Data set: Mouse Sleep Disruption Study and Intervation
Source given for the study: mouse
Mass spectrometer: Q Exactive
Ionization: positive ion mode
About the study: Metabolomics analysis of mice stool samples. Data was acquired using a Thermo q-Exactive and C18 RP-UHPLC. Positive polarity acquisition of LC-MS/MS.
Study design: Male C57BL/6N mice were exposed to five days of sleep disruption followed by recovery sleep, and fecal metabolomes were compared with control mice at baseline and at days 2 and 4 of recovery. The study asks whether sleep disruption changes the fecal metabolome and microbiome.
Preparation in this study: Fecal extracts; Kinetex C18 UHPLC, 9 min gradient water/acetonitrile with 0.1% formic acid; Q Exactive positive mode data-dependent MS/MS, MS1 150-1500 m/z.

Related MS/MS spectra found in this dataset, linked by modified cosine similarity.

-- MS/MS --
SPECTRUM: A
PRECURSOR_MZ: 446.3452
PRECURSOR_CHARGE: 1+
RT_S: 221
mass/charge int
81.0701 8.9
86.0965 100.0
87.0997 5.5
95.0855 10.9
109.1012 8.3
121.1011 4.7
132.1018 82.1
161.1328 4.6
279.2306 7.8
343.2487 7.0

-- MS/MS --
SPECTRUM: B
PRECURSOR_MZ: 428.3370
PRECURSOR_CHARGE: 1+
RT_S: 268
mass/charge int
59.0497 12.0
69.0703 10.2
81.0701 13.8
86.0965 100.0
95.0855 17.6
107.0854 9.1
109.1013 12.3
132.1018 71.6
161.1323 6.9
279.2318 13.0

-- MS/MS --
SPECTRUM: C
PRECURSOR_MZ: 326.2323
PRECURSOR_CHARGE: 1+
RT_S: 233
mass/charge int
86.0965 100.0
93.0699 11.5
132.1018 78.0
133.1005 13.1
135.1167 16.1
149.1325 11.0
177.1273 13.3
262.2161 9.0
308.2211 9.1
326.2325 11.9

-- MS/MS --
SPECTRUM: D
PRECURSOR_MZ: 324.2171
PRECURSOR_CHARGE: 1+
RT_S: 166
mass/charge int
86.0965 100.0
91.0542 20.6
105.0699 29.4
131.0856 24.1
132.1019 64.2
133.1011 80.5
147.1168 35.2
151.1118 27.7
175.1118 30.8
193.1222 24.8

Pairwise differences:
C vs D: delta m/z 2.0152, +H2
A vs C: delta m/z 120.1129, +C6H16O2
B vs C: delta m/z 102.1047, +C6H14O

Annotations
D: [M+H]+ of C18H29NO4: JA-L-Ile, CCC=CCC1C(=O)CCC1CC(=O)NC(C(=O)O)C(C)CC, or an isomer much like it. Likely class: Carboxylic acids and derivatives.
C: C18H32NO4+; most likely C18H31NO4 as [M+H]+. No structure assigned. Likely class: Carboxylic acids and derivatives.
A: C24H48NO6+; most likely C24H47NO6 as [M+H]+. No structure assigned.
B: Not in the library, but it fragments like FA 18:2 amide of leucine offset by +34.0055 = +H2O2. (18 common, 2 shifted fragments) So [M+H]+ of C24H45NO5. Most simply two hydroxyls across a double bond, position undetermined. The formula is firmer than the structure.
